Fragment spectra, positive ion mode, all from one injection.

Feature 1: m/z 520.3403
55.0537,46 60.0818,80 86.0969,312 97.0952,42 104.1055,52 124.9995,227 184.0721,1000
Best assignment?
Fragments are those of a lysophosphatidylcholine. Mass fits LPC 18:2, C26H50NO7P, as [M+H]+. The chain is known only by its carbons and double bonds. RT 47.8 min.
Peak assignments: 55.0537 C4H7+; 86.0969 C5H12N+; 104.1055 C5H14NO+; 124.9995 C2H6O4P+; 184.0721 C5H15NO4P+

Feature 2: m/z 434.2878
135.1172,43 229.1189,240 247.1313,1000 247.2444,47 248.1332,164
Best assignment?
Ion C25H40NO5+, likely [M+NH4]+ of C25H36O5; structure open. (p = 0.95). RT 33.8 min.
Peak assignments: 135.1172 C10H15+; 247.1313 C15H19O3+

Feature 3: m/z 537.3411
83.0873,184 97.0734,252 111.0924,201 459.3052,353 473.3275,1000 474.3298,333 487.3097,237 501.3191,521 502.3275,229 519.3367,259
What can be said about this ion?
The ion is C30H49O8+. (p = 0.90). RT 40.9 min.
Peak assignments: 459.3052 C28H43O5+; 473.3275 C29H45O5+; 501.3191 C30H45O6+; 502.3275 C30H46O6+•

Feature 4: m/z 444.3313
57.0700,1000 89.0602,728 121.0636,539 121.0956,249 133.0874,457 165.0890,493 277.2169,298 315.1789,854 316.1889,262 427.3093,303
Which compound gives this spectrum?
The ion is C24H46NO6+. (p = 1.00). RT 43.3 min.
Peak assignments: 57.0700 C4H9+; 121.0636 C8H9O+; 165.0890 C10H13O2+; 315.1789 C16H27O6+

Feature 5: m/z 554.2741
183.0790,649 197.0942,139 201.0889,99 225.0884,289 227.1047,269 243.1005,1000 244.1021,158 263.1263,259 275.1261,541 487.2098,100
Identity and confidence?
Ion C31H40NO8+, likely [M+NH4]+ of C31H36O8; structure open. (p = 0.90). RT 21.6 min.
Peak assignments: 183.0790 C13H11O+; 197.0942 C14H13O+; 201.0889 C13H13O2+; 225.0884 C15H13O2+; 227.1047 C15H15O2+; 243.1005 C15H15O3+; 263.1263 C15H19O4+; 275.1261 C16H19O4+; 487.2098 C30H31O6+

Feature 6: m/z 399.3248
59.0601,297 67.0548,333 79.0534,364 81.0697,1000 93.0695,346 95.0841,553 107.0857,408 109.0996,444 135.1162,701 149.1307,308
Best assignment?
The ion is C27H43O2+. (p = 0.98). RT 47.6 min.
Peak assignments: 67.0548 C5H7+; 79.0534 C6H7+; 81.0697 C6H9+; 93.0695 C7H9+; 95.0841 C7H11+; 107.0857 C8H11+; 109.0996 C8H13+; 135.1162 C10H15+; 149.1307 C11H17+
Structure candidates for C27H42O2 [M+H]+, most likely first: 4% CC(C)CCCC(C)C1CCC2C3CC(=O)C4CC(=O)C=CC4(C)C3CCC12C; 4% CC(C)CCCC(C)C1CCC2C3CCC4=CC(=O)C(O)=CC4(C)C3CCC12C; 3% 7-Oxo-cholestenone, CC(C)CCCC(C)C1CCC2C3C(=O)C=C4CC(=O)CCC4(C)C3CCC12C; 89% none of these

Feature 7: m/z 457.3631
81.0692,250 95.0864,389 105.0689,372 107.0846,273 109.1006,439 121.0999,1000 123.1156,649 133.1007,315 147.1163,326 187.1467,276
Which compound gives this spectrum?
Tentative composition C30H49O3+. (p = 0.85). RT 33.0 min.
Peak assignments: 81.0692 C6H9+; 105.0689 C8H9+; 107.0846 C8H11+; 109.1006 C8H13+; 121.0999 C9H13+; 123.1156 C9H15+; 133.1007 C10H13+; 147.1163 C11H15+; 187.1467 C14H19+

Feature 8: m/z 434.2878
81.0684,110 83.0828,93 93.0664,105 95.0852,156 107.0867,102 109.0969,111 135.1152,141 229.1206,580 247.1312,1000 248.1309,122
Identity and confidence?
Ion C25H40NO5+, likely [M+NH4]+ of C25H36O5; structure open. (p = 0.94). RT 32.8 min.
Peak assignments: 81.0684 C6H9+; 95.0852 C7H11+; 135.1152 C10H15+; 229.1206 C15H17O2+; 247.1312 C15H19O3+

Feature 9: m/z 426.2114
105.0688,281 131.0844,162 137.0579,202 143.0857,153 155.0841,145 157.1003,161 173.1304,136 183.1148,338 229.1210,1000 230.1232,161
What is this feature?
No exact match. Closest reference: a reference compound, C=C1C(=O)OC2CC(COC(=O)C(C)C)=C(C(C)CCCOC(C)=O)C(OC(C)=O)C12 ([M+NH4]+ 454.2435), shifted by -28.0313 (-C2H4). Ion C21H32NO8+, neutral C21H28O8. The formula is firmer than the structure. RT 19.8 min.
Peak assignments: 105.0688 C8H9+; 131.0844 C10H11+; 143.0857 C11H11+; 155.0841 C12H11+; 157.1003 C12H13+; 173.1304 C13H17+; 183.1148 C14H15+; 229.1210 C15H17O2+

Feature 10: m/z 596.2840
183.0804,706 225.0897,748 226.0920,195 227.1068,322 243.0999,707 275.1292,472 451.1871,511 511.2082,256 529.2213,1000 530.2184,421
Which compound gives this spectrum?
The ion is C33H42NO9+. (p = 0.95). RT 25.4 min.
Peak assignments: 183.0804 C13H11O+; 225.0897 C15H13O2+; 227.1068 C15H15O2+; 243.0999 C15H15O3+; 275.1292 C19H17NO+•; 451.1871 C30H27O4+; 511.2082 C32H31O6+; 529.2213 C32H33O7+; 530.2184 C31H32NO7+

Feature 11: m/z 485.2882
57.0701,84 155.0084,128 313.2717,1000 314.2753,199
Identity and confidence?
[M+H]+ of LPG 16:0, C22H45O9P; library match, given at the level the spectrum supports. The spectrum gives chain length, not branching or attachment site. Compound class: lysophosphatidylglycerol. RT 46.1 min.
Peak assignments: 155.0084 C3H8O5P+; 313.2717 C19H37O3+

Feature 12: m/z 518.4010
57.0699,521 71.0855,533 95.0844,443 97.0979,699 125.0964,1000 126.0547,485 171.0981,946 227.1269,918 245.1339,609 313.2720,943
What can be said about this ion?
The ion is C28H56NO7+. Likely class: Glycerolipids. (p = 1.00). RT 47.2 min.
Peak assignments: 57.0699 C4H9+; 71.0855 C5H11+; 95.0844 C7H11+; 125.0964 C8H13O+; 227.1269 C12H19O4+; 313.2720 C19H37O3+

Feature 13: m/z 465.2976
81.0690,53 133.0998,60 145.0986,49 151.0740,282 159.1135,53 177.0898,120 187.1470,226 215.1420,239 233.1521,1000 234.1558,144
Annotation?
The ion is C30H41O4+. (p = 0.99). RT 29.1 min.
Peak assignments: 81.0690 C6H9+; 133.0998 C10H13+; 151.0740 C9H11O2+; 177.0898 C11H13O2+; 187.1470 C14H19+; 215.1420 C15H19O+; 233.1521 C15H21O2+

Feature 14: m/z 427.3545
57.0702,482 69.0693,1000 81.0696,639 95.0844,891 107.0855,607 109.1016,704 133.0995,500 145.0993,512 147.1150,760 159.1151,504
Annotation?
The ion is C29H47O2+. (p = 0.97). RT 48.4 min.
Peak assignments: 57.0702 C4H9+; 69.0693 C5H9+; 81.0696 C6H9+; 95.0844 C7H11+; 107.0855 C8H11+; 109.1016 C8H13+; 133.0995 C10H13+; 145.0993 C11H13+; 147.1150 C11H15+; 159.1151 C12H15+

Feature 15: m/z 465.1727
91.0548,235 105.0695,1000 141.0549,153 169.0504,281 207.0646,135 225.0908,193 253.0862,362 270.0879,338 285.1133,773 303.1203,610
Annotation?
Ion C23H29O10+, likely [M+H]+ of C23H28O10; structure open. (p = 0.97). RT 23.4 min.
Peak assignments: 91.0548 C7H7+; 105.0695 C8H9+; 141.0549 C7H9O3+; 207.0646 C11H11O4+; 225.0908 C15H13O2+; 253.0862 C16H13O3+; 270.0879 C16H14O4+•; 303.1203 C17H19O5+

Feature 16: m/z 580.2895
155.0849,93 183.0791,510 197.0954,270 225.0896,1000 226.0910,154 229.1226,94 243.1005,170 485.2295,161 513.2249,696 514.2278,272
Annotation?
Ion C33H42NO8+, likely [M+NH4]+ of C33H38O8; structure open. Likely class: Prenol lipids. (p = 0.91). RT 31.2 min.
Peak assignments: 155.0849 C12H11+; 183.0791 C13H11O+; 197.0954 C14H13O+; 225.0896 C15H13O2+; 229.1226 C15H17O2+; 243.1005 C15H15O3+; 485.2295 C31H33O5+; 513.2249 C32H33O6+

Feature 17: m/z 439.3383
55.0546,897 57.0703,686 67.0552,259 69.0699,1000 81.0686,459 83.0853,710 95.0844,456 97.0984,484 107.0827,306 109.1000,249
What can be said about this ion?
Formula only (level 4): C26H46O5, [M+H]+. RT 38.3 min.
Peak assignments: 55.0546 C4H7+; 57.0703 C4H9+; 69.0699 C5H9+; 81.0686 C6H9+; 83.0853 C6H11+; 95.0844 C7H11+; 109.1000 C8H13+

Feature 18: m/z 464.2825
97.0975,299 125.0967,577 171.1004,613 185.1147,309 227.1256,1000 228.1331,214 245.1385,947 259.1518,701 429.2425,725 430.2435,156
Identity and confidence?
Ion C22H42NO9+, likely [M+NH4]+ of C22H38O9; structure open. (p = 0.92). RT 22.3 min.
Peak assignments: 125.0967 C8H13O+; 171.1004 C9H15O3+; 227.1256 C12H19O4+; 245.1385 C12H21O5+; 259.1518 C13H23O5+
Structure candidates for C22H38O9 [M+NH4]+, most likely first: 5% COC(=O)CCCCCCCC(=O)OCC(O)COC(=O)CCCCCCCC(=O)O (in silico); 4% COC(=O)CCCCCCCC(=O)OC(CO)COC(=O)CCCCCCCC(=O)O (in silico); 4% COC(=O)CCCCCCCC(=O)OCC(CO)OC(=O)CCCCCCCC(=O)O (in silico); 87% none of these

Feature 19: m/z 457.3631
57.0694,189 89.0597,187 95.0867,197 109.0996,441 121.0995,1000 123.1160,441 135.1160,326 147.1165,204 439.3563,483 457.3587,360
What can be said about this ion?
The ion is C30H49O3+. (p = 0.95). RT 40.2 min.
Peak assignments: 57.0694 C4H9+; 109.0996 C8H13+; 121.0995 C9H13+; 123.1160 C9H15+; 135.1160 C10H15+; 147.1165 C11H15+; 439.3563 C30H47O2+

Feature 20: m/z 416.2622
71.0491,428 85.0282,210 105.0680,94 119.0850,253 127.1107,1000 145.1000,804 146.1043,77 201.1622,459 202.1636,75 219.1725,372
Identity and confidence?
Ion C21H38NO7+, likely [M+NH4]+ of C21H34O7; structure open. Likely class: Prenol lipids. (p = 0.99). RT 26.3 min.
Peak assignments: 71.0491 C4H7O+; 85.0282 C4H5O2+; 119.0850 C9H11+; 127.1107 C8H15O+; 145.1000 C11H13+; 201.1622 C15H21+; 219.1725 C15H23O+

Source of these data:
Source: Sarcandra hainanensis
Instrument: 6520B Q-TOF LC/MS
Sample metadata: material: plant extract
Title: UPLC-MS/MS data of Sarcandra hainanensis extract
